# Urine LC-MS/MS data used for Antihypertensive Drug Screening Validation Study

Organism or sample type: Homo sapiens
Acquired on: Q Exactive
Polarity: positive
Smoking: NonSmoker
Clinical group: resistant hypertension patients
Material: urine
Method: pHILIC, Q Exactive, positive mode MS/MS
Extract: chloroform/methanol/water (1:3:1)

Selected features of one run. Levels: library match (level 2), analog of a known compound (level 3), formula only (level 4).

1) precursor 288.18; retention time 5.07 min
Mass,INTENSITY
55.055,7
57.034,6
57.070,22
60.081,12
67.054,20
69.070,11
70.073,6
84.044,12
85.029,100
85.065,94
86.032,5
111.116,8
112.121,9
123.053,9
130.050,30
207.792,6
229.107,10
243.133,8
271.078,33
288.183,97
[M+H]+ of CAR 7:1;O, C14H25NO5 (rule-based lipid annotation).

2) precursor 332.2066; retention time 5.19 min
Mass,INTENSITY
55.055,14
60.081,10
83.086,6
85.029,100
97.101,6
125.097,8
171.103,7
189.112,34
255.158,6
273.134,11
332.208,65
acylcarnitine; CAR 9:1;O2; C16H29NO6; [M+H]+.

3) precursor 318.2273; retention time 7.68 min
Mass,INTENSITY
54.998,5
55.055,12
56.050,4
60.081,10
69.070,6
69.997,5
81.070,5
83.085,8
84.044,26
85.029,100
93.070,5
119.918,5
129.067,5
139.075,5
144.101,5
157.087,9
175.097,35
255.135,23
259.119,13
CAR 9:0;O, C16H31NO5, [M+H]+; acylcarnitine by its class-specific fragments.

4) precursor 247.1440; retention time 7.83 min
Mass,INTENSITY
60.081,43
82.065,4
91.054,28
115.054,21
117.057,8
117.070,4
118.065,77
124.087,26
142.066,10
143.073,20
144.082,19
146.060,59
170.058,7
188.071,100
[M]+ of Hypaphorine (C14H19N2O2); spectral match. C[N+](C)(C)C(Cc1c[nH]c2ccccc12)C(=O)O. (Carboxylic acids and derivatives)

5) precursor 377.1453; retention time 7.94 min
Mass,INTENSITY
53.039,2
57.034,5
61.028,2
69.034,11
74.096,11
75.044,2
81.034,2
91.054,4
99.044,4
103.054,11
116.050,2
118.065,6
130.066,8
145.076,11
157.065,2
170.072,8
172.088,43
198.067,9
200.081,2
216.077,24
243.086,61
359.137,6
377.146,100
Riboflavin, C17H20N4O6, [M+H]+, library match (level 2). SMILES Cc1cc2nc3c(=O)[nH]c(=O)nc-3n(CC(O)C(O)C(O)CO)c2cc1C. Class: Organoheterocyclic compounds / Pteridines and derivatives.

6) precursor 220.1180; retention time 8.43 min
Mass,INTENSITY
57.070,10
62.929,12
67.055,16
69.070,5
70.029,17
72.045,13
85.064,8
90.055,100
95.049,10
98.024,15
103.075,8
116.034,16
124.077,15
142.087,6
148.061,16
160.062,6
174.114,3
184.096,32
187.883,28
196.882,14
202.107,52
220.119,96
Tentative: pantothenic acid (C9H17NO5, [M+H]+), CC(C)(CO)C(O)C(=O)NCCC(=O)O, or a close isomer. Compound class: Organic oxygen compounds / Organooxygen compounds.

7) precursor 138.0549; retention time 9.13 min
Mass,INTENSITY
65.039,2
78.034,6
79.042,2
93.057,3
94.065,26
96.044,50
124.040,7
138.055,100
[M+H]+, C7H7NO2, C[n+]1ccccc1C(=O)[O-], Homarine [level 2]. Class: Organoheterocyclic compounds > Pyridines and derivatives.

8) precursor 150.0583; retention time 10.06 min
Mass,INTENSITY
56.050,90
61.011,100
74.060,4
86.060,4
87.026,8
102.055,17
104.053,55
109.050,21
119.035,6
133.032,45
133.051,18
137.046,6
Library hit: Methionine; C5H11NO2S; [M+H]+; CSCCC(N)C(=O)O. Compound class: Organic acids and derivatives / Carboxylic acids and derivatives.

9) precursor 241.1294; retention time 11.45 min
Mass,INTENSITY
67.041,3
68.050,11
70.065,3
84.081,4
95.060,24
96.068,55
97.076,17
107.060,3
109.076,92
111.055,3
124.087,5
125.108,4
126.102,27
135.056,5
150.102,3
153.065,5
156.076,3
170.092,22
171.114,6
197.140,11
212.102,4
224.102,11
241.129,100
Putatively Anserine (C10H16N4O3, [M+H]+): c1ncn(C)c1CC(N=C(O)CCN)C(=O)O. (Organic acids and derivatives / Peptidomimetics)

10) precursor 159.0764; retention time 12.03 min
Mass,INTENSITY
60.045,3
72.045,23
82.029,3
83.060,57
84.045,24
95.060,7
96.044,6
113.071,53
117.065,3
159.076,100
5-hydroxyectoine, C6H10N2O3, [M+H]+, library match (level 2). SMILES CC1=NC(C(=O)O)C(O)CN1. (Carboxylic acids and derivatives)

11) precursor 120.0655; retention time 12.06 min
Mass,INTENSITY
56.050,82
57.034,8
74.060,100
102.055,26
C4H9NO3, seen as [M+H]+. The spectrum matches threonine, CC(O)C(N)C(=O)O (MSI level 2). (Organic acids and derivatives > Carboxylic acids and derivatives)

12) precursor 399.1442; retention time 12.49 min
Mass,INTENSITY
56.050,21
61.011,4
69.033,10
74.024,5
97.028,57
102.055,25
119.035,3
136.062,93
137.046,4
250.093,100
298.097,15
[M]+, C15H23N6O5S, C[S+](CCC(N)C(=O)O)CC1OC(n2cnc3c(N)ncnc32)C(O)C1O, S-adenosyl-L-methionine [level 2]. Class: Nucleosides, nucleotides, and analogues / 5-deoxyribonucleosides.

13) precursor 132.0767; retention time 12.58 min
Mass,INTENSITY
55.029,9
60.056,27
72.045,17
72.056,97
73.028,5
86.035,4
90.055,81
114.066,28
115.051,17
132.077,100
3-Guanidinopropionic acid, C4H9N3O2, [M+H]+, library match (level 2). SMILES N=C(N)NCCC(=O)O. Belongs to Organonitrogen compounds.

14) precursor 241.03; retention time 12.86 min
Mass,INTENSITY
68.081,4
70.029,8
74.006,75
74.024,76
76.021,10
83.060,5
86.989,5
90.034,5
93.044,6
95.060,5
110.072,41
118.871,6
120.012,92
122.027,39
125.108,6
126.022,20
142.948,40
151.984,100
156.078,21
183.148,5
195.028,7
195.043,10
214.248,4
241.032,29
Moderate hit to Cystine, NC(CSSCC(N)C(=O)O)C(=O)O; C6H12N2O4S2 as [M+H]+. The formula is firmer than the structure. Class: Organic acids and derivatives / Carboxylic acids and derivatives.

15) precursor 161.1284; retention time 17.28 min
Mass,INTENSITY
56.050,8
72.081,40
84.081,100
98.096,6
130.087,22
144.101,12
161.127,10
[M+H]+ of C7H16N2O2. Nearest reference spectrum N-Methyllysine, CNCCCCC(N)C(=O)O; the fit is partial, so an isomer is as likely. (Organic acids and derivatives > Carboxylic acids and derivatives)

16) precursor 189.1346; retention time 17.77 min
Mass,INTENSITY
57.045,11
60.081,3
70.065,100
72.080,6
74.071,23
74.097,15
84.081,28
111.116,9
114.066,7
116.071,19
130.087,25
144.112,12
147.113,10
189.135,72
Formula C7H16N4O2, ion [M+H]+. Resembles Targinine (NC(CCCNC(=N)NC)C(=O)O) but not peak for peak; possibly an isomer. Compound class: Carboxylic acids and derivatives.

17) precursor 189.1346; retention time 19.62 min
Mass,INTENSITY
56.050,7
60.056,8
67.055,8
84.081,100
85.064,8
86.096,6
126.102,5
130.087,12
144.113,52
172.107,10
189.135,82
C7H16N4O2, seen as [M+H]+. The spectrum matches Homoarginine, N=C(N)NCCCCC(N)C(=O)O (MSI level 2). Belongs to Carboxylic acids and derivatives.
